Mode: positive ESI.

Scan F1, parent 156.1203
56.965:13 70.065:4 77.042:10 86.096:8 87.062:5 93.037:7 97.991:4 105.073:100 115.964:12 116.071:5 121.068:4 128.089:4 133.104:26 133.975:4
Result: No annotation. Eluted at 313 s.

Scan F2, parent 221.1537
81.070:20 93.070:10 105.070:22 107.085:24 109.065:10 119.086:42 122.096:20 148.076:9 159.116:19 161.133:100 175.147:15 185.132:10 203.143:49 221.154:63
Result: Ion C14H21O2+, likely [M+H]+ of C14H20O2; structure open. Eluted at 314 s.
Annotated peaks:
221.154 C14H21O2+ (precursor)
203.143 C14H19O+ (loss of H2O)
185.132 C14H17+ (loss of 2 H2O)
161.133 C12H17+ (loss of C2H4O2)
159.116 C12H15+ (loss of C2H6O2)
119.086 C9H11+
109.065 C7H9O+
107.085 C8H11+
105.070 C8H9+
93.070 C7H9+
81.070 C6H9+

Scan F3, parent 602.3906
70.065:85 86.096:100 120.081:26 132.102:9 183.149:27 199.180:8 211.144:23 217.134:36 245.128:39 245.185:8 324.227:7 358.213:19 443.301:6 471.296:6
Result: Ion C32H52N5O6+, likely [M+H]+ of C32H51N5O6; structure open. Eluted at 316 s.
Annotated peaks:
471.296 C26H39N4O4+
443.301 C25H39N4O3+
358.213 C20H28N3O3+
324.227 C17H30N3O3+
245.185 C12H25N2O3+
245.128 C14H17N2O2+
217.134 C13H17N2O+
211.144 C11H19N2O2+
199.180 C11H23N2O+
183.149 C10H19N2O+
132.102 C6H14NO2+
120.081 C8H10N+
86.096 C5H12N+
70.065 C4H8N+

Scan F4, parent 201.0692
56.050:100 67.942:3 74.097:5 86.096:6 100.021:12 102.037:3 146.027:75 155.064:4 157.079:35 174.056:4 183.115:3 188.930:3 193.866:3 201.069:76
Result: Best formula C8H12N2O2S as [M+H]+; not identified further. Eluted at 318 s.
Annotated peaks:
201.069 C8H13N2O2S+ (precursor)
157.079 C7H13N2S+ (loss of CO2)
146.027 C5H8NO2S+ (loss of C3H5N)
100.021 C4H6NS+
86.096 C5H12N+
56.050 C3H6N+

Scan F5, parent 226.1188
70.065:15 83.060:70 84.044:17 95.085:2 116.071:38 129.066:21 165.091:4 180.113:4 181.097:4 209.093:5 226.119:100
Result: The ion is C10H16N3O3+. Class: Carboxylic acids and derivatives. Eluted at 321 s.
Annotated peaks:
226.119 C10H16N3O3+ (precursor)
209.093 C10H13N2O3+ (loss of NH3)
181.097 C9H13N2O2+ (loss of CH3NO)
180.113 C9H14N3O+ (loss of CH2O2)
129.066 C5H9N2O2+ (loss of C5H7NO)
116.071 C5H10NO2+
84.044 C4H6NO+
83.060 C4H7N2+
70.065 C4H8N+

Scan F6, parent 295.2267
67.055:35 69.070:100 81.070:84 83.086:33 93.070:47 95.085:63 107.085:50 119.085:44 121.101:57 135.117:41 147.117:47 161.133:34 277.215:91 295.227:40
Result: Level 3: C18H30O3 | [M+H]+ | FA 18:3;O or isomer. Eluted at 321 s.
Annotated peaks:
295.227 C18H31O3+ (precursor)
277.215 C18H29O2+ (loss of H2O)
161.133 C12H17+
147.117 C11H15+
135.117 C10H15+
121.101 C9H13+
119.085 C9H11+
107.085 C8H11+
95.085 C7H11+
93.070 C7H9+
83.086 C6H11+
81.070 C6H9+
69.070 C5H9+
67.055 C5H7+

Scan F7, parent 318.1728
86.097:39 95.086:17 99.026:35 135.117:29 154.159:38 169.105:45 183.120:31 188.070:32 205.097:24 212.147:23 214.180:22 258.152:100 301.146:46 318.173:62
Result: The ion is C15H28NO4S+. Class: Carboxylic acids and derivatives. Eluted at 322 s.
Annotated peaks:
318.173 C15H28NO4S+ (precursor)
301.146 C15H25O4S+ (loss of NH3)
258.152 C13H24NO2S+ (loss of C2H4O2)
214.180 C12H24NO2+
212.147 C12H22NS+
183.120 C11H19S+
169.105 C10H17S+
154.159 C10H20N+
135.117 C10H15+
99.026 C5H7S+
95.086 C7H11+
86.097 C5H12N+

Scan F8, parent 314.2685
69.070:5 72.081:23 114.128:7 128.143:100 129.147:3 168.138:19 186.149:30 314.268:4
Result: The ion is C18H36NO3+. Eluted at 323 s.
Annotated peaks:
314.268 C18H36NO3+ (precursor)
186.149 C10H20NO2+
168.138 C10H18NO+
128.143 C8H18N+
114.128 C7H16N+
72.081 C4H10N+
69.070 C5H9+

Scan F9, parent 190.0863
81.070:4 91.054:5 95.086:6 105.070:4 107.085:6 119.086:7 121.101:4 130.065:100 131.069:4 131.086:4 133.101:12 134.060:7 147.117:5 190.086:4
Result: Ion C11H12NO2+, likely [M+H]+ of C11H11NO2; structure open. Eluted at 328 s.
Annotated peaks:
190.086 C11H12NO2+ (precursor)
134.060 C8H8NO+ (loss of C3H4O)
130.065 C9H8N+ (loss of C2H4O2)
119.086 C9H11+ (loss of C2HNO2)
107.085 C8H11+ (loss of C3HNO2)
105.070 C8H9+ (loss of C3H3NO2)
91.054 C7H7+ (loss of C4H5NO2)

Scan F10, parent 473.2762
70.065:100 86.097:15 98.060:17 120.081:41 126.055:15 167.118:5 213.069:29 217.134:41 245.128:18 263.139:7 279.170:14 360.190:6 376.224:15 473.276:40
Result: Ion C25H37N4O5+, likely [M+H]+ of C25H36N4O5; structure open. Class: Polypeptides. Eluted at 329 s.
Possible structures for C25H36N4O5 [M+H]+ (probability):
CC(C)CC(NC(=O)C(Cc1ccccc1)NC(=O)C1CCCN1C(=O)C1CCCN1)C(=O)O (in silico), p=0.16
CCC(C)C(NC(=O)C(Cc1ccccc1)NC(=O)C1CCCN1C(=O)C1CCCN1)C(=O)O (in silico), p=0.07
none of these, p=0.77
Annotated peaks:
473.276 C25H37N4O5+ (precursor)
376.224 C20H30N3O4+ (loss of C5H7NO)
360.190 C19H26N3O4+
279.170 C15H23N2O3+
263.139 C14H19N2O3+
245.128 C14H17N2O2+
217.134 C13H17N2O+
213.069 C17H9+
167.118 C9H15N2O+
126.055 C6H8NO2+
120.081 C8H10N+
98.060 C5H8NO+
86.097 C5H12N+
70.065 C4H8N+

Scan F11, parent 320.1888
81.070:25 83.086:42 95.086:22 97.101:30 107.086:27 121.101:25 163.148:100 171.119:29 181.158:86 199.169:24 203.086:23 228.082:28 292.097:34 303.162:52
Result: The ion is C15H30NO4S+. Eluted at 330 s.
Annotated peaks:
303.162 C15H27O4S+ (loss of NH3)
199.169 C12H23O2+
181.158 C12H21O+
163.148 C12H19+
121.101 C9H13+
107.086 C8H11+
97.101 C7H13+
95.086 C7H11+
83.086 C6H11+
81.070 C6H9+

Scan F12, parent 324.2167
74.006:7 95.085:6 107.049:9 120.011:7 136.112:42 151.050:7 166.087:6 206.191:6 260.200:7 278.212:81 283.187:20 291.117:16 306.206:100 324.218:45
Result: Ion C18H30NO4+, likely [M+H]+ of C18H29NO4; structure open. Eluted at 332 s.
Annotated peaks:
324.218 C18H30NO4+ (precursor)
306.206 C18H28NO3+ (loss of H2O)
278.212 C17H28NO2+ (loss of CH2O2)
260.200 C17H26NO+ (loss of CH2O2 + H2O)
206.191 C14H24N+
166.087 C9H12NO2+
136.112 C9H14N+
107.049 C7H7O+
95.085 C7H11+

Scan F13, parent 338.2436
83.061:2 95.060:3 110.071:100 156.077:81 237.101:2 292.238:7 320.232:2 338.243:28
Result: [M+H]+ of C18H31N3O3; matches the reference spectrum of CCCCCCCCCCCC(=O)NC(Cc1c[nH]cn1)C(=O)O. Ambiguous: His-C12:0 fits too. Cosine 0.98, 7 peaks. Eluted at 334 s.
Annotated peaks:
338.243 C18H32N3O3+ (precursor)
320.232 C18H30N3O2+ (loss of H2O)
292.238 C17H30N3O+ (loss of CH2O2)
156.077 C6H10N3O2+
110.071 C5H8N3+
95.060 C5H7N2+
83.061 C4H7N2+

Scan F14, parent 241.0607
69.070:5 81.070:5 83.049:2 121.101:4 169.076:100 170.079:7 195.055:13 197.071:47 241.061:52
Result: The ion is C13H9N2O3+. Eluted at 336 s.
Annotated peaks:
241.061 C13H9N2O3+ (precursor)
197.071 C12H9N2O+ (loss of CO2)
195.055 C12H7N2O+ (loss of CH2O2)
169.076 C11H9N2+ (loss of C2O3)

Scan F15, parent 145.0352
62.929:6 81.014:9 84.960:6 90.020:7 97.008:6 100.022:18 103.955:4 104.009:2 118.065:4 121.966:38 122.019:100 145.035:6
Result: Unassigned. Eluted at 338 s.

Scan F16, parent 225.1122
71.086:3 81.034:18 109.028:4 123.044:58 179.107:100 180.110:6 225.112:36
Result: Ion C12H17O4+, likely [M+H]+ of C12H16O4; structure open. Eluted at 338 s.
Annotated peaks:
225.112 C12H17O4+ (precursor)
179.107 C11H15O2+ (loss of CH2O2)
123.044 C7H7O2+
81.034 C5H5O+

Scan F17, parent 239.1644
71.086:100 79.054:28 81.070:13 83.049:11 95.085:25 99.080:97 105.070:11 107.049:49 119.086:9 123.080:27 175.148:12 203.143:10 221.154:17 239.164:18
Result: The ion is C14H23O3+. Eluted at 339 s.
Annotated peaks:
239.164 C14H23O3+ (precursor)
221.154 C14H21O2+ (loss of H2O)
203.143 C14H19O+ (loss of 2 H2O)
175.148 C13H19+ (loss of CH2O2 + H2O)
123.080 C8H11O+
119.086 C9H11+
107.049 C7H7O+
105.070 C8H9+
99.080 C6H11O+
95.085 C7H11+
83.049 C5H7O+
81.070 C6H9+
79.054 C6H7+
71.086 C5H11+

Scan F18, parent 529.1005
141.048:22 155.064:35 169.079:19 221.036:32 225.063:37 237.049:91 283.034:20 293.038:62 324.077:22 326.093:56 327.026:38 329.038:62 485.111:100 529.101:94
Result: Ion C22H26N4NaO4S3+, likely [M+Na]+ of C22H26N4O4S3; structure open. Eluted at 339 s.
Annotated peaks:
529.101 C22H26N4NaO4S3+ (precursor)
485.111 C21H26N4NaO2S3+ (loss of CO2)
326.093 C15H17N3NaO2S+
324.077 C15H15N3NaO2S+
283.034 C13H12N2NaS2+
225.063 C11H10N2NaO2+
169.079 C8H13N2S+
155.064 C7H11N2S+
141.048 C6H9N2S+

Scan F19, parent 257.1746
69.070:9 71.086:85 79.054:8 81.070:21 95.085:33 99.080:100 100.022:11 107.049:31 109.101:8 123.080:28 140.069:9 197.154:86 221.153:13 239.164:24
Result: The ion is C14H25O4+. Eluted at 339 s.
Annotated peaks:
239.164 C14H23O3+ (loss of H2O)
221.153 C14H21O2+ (loss of 2 H2O)
197.154 C12H21O2+ (loss of C2H4O2)
123.080 C8H11O+
109.101 C8H13+
107.049 C7H7O+
99.080 C6H11O+
95.085 C7H11+
81.070 C6H9+
79.054 C6H7+
71.086 C5H11+
69.070 C5H9+

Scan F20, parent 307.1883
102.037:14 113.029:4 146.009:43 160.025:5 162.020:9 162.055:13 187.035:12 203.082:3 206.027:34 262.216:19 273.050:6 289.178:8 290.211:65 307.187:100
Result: No annotation. Eluted at 340 s.

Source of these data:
Source given for the study: food fermentation metagenome
Mass spectrometer: Q Exactive
Preparation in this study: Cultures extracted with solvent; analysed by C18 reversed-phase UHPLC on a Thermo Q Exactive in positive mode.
Method: C18 RP-UHPLC positive, Q Exactive
Dataset: cheese cultures - Jan 2018
